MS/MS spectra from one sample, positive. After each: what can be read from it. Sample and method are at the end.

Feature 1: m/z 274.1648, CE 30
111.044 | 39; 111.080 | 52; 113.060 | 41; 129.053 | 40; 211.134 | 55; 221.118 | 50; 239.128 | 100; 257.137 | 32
Likely formula C13H20O5 ([M+NH4]+, ion C13H24NO5+). Confidence 0.91. Eluted at 2.6 min.
Assigned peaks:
- m/z 111.044 C6H7O2+
- m/z 111.080 C7H11O+
- m/z 113.060 C6H9O2+
- m/z 239.128 C13H19O4+
- m/z 257.137 C13H21O5+
Ranked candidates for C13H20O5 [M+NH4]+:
- CC1CC(C)(C2OC(=O)C(C)C(O)C2C)OC1=O (19%)
- CC(=O)C1(C)CC2(O)CC(C)(C(C)=O)OC2(C)O1 (8%)
- other (73%)

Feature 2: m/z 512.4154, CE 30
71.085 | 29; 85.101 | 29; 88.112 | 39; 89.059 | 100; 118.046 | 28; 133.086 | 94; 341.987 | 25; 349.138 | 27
The ion is C26H58NO8+. Class: Organooxygen compounds. Confidence 1.00. Eluted at 2.6 min.
Assigned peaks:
- m/z 71.085 C5H11+
- m/z 85.101 C6H13+
- m/z 89.059 C4H9O2+
- m/z 133.086 C6H13O3+

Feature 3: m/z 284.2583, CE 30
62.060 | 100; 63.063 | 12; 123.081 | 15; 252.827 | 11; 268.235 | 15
NAE 15:1, C17H33NO2, [M+H]+; N-acylethanolamine by its class-specific fragments. Eluted at 2.6 min.
Assigned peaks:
- m/z 62.060 C2H8NO+
- m/z 123.081 C8H11O+

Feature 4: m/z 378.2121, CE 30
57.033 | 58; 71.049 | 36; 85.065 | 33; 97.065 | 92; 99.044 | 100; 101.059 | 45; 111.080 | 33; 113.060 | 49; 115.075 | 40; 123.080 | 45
The ion is C17H32NO8+. Confidence 0.91. Eluted at 2.7 min.
Assigned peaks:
- m/z 57.033 C3H5O+
- m/z 71.049 C4H7O+
- m/z 85.065 C5H9O+
- m/z 97.065 C6H9O+
- m/z 99.044 C5H7O2+
- m/z 101.059 C5H9O2+
- m/z 111.080 C7H11O+
- m/z 113.060 C6H9O2+
- m/z 115.075 C6H11O2+
- m/z 123.080 C8H11O+

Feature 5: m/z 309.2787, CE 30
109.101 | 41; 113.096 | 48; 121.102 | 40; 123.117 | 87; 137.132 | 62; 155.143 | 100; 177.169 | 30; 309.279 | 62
The ion is C20H37O2+. Confidence 1.00. Eluted at 2.7 min.
Assigned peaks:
- m/z 109.101 C8H13+
- m/z 113.096 C7H13O+
- m/z 121.102 C9H13+
- m/z 123.117 C9H15+
- m/z 137.132 C10H17+
- m/z 155.143 C10H19O+
- m/z 309.279 C20H37O2+ precursor

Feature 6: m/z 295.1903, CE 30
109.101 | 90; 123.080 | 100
The ion is C17H27O4+. Confidence 0.98. Eluted at 2.7 min.
Assigned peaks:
- m/z 109.101 C8H13+
- m/z 123.080 C8H11O+

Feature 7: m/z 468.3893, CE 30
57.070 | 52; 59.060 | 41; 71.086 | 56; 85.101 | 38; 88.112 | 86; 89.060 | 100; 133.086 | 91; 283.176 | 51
The ion is C24H54NO7+. Class: Organooxygen compounds. Confidence 1.00. Eluted at 2.7 min.
Assigned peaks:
- m/z 57.070 C4H9+
- m/z 71.086 C5H11+
- m/z 85.101 C6H13+

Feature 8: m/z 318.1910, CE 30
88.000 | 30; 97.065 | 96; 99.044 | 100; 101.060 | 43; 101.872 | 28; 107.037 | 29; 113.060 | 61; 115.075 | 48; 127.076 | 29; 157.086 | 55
Likely formula C15H24O6 ([M+NH4]+, ion C15H28NO6+). Confidence 0.89. Eluted at 2.7 min.
Assigned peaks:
- m/z 97.065 C6H9O+
- m/z 99.044 C5H7O2+
- m/z 101.060 C5H9O2+
- m/z 113.060 C6H9O2+
- m/z 115.075 C6H11O2+
- m/z 127.076 C7H11O2+
- m/z 157.086 C8H13O3+

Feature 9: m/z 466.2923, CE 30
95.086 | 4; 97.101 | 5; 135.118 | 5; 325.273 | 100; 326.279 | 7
lysophosphatidylethanolamine; LPE 17:1; C22H44NO7P; [M+H]+. The chain is known only by its carbons and double bonds. Eluted at 2.7 min.
Assigned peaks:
- m/z 95.086 C7H11+
- m/z 97.101 C7H13+
- m/z 325.273 C20H37O3+

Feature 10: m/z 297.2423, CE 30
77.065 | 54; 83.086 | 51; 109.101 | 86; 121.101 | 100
The ion is C18H33O3+. Confidence 0.95. Eluted at 2.7 min.
Assigned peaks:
- m/z 83.086 C6H11+
- m/z 109.101 C8H13+
- m/z 121.101 C9H13+
Ranked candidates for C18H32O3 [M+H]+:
- 2,2-bis(3,5-dimethylcyclohexyl)-2-hydroxyacetic acid, CC1CC(C)CC(C(O)(C(=O)O)C2CC(C)CC(C)C2)C1 (8%)
- CCCC1(CCC)OC1CCC=CCCCCOC(C)=O (in silico) (4%)
- other (88%)

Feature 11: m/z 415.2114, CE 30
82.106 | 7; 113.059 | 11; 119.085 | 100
The ion is C24H31O6+. Confidence 0.95. Eluted at 2.7 min.
Assigned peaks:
- m/z 113.059 C6H9O2+
- m/z 119.085 C9H11+
Ranked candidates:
- Schizandrin, COc1cc2c(c(OC)c1OC)-c1c(cc(OC)c(OC)c1OC)CC(C)(O)C(C)C2 as [M+H-H2O]+ (26%)
- Dimethyldibenzylidene sorbitol, Cc1ccc(C2OC3COC(c4ccc(C)c(C)c4)OC3C(C(O)CO)O2)cc1C as [M+H]+ (6%)
- CCc1ccc(C2OC3COC(c4ccc(CC)cc4)OC3C(C(O)CO)O2)cc1 as [M+H]+ (3%)
- other (65%)

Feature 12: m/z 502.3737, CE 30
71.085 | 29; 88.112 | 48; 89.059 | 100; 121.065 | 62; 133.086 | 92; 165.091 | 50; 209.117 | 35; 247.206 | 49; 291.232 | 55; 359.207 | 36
The ion is C27H52NO7+. Class: Benzene and substituted derivatives. Confidence 1.00. Eluted at 2.7 min.
Assigned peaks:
- m/z 71.085 C5H11+
- m/z 121.065 C8H9O+
- m/z 165.091 C10H13O2+
- m/z 209.117 C12H17O3+
- m/z 247.206 C17H27O+

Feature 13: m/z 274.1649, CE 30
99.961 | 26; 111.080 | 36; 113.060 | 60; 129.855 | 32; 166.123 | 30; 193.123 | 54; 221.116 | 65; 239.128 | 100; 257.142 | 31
The ion is C13H24NO5+. Confidence 1.00. Eluted at 2.7 min.
Assigned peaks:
- m/z 111.080 C7H11O+
- m/z 113.060 C6H9O2+
- m/z 166.123 C10H16NO+
- m/z 221.116 C13H17O3+
- m/z 239.128 C13H19O4+

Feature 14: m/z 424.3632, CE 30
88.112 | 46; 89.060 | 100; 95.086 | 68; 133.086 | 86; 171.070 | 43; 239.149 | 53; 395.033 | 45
The ion is C22H50NO6+. Class: Organooxygen compounds. Confidence 0.97. Eluted at 2.7 min.
Assigned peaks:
- m/z 95.086 C7H11+
- m/z 239.149 C10H23O6+

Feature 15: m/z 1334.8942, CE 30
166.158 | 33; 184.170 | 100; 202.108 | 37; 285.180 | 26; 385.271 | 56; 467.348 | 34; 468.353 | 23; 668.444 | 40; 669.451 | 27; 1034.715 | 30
Not annotated. Eluted at 2.7 min.

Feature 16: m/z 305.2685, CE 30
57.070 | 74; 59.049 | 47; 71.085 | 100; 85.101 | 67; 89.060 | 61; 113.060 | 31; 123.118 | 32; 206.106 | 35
Likely formula C17H36O4 ([M+H]+, ion C17H37O4+). Class: Organooxygen compounds. Confidence 0.96. Eluted at 2.7 min.
Assigned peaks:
- m/z 57.070 C4H9+
- m/z 59.049 C3H7O+
- m/z 71.085 C5H11+
- m/z 85.101 C6H13+
- m/z 113.060 C6H9O2+
Ranked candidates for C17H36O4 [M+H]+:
- 2-[2-(2-undecoxyethoxy)ethoxy]ethanol, CCCCCCCCCCCOCCOCCOCCO (17%)
- 2-[2-[2-(8-methyldecoxy)ethoxy]ethoxy]ethanol, CCC(C)CCCCCCCOCCOCCOCCO (13%)
- other (70%)

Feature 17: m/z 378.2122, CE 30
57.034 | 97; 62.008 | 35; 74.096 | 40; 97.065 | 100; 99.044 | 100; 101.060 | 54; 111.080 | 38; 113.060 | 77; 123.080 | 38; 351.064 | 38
The ion is C17H32NO8+. Confidence 0.98. Eluted at 2.8 min.
Assigned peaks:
- m/z 57.034 C3H5O+
- m/z 97.065 C6H9O+
- m/z 99.044 C5H7O2+
- m/z 101.060 C5H9O2+
- m/z 111.080 C7H11O+
- m/z 113.060 C6H9O2+
- m/z 123.080 C8H11O+

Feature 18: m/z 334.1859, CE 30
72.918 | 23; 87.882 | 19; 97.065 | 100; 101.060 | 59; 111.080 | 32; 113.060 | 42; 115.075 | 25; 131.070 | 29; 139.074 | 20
The ion is C15H28NO7+. Confidence 0.97. Eluted at 2.8 min.
Assigned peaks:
- m/z 97.065 C6H9O+
- m/z 101.060 C5H9O2+
- m/z 111.080 C7H11O+
- m/z 113.060 C6H9O2+
- m/z 115.075 C6H11O2+
- m/z 131.070 C6H11O3+

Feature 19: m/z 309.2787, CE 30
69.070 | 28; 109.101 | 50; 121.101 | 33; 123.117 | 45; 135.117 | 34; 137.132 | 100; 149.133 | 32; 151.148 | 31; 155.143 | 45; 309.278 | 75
The ion is C20H37O2+. Confidence 1.00. Eluted at 2.8 min.
Assigned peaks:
- m/z 69.070 C5H9+
- m/z 109.101 C8H13+
- m/z 121.101 C9H13+
- m/z 123.117 C9H15+
- m/z 135.117 C10H15+
- m/z 137.132 C10H17+
- m/z 149.133 C11H17+
- m/z 151.148 C11H19+
- m/z 155.143 C10H19O+
- m/z 309.278 C20H37O2+ precursor

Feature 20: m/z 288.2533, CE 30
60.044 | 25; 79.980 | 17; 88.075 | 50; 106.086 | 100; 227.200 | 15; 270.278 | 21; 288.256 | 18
Lauryl diethanolamide, CCCCCCCCCCCC(=O)N(CCO)CCO or a close isomer (C16H33NO3, [M+H]+). Class: Fatty Acyls. Confidence 0.96. Eluted at 2.8 min.
Assigned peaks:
- m/z 60.044 C2H6NO+
- m/z 88.075 C4H10NO+
- m/z 106.086 C4H12NO2+
- m/z 227.200 C14H27O2+
- m/z 288.256 C16H34NO3+ precursor
Ranked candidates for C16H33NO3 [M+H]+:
- Lauryl diethanolamide, CCCCCCCCCCCC(=O)N(CCO)CCO (15%)
- other (85%)

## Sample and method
Species: Caenorhabditis elegans
MS platform: Thermo Orbitrap ID-X Tribrid
Genotype: osm-8(dr170) mutant
Method: positive mode lipidomics, C18
Medium: NGM plates with OP50, 51 mM NaCl
Material: whole worms (day 1 adults)
Time: day 1 adult
Sample metadata: sample source: C.Elegans tissue
Study: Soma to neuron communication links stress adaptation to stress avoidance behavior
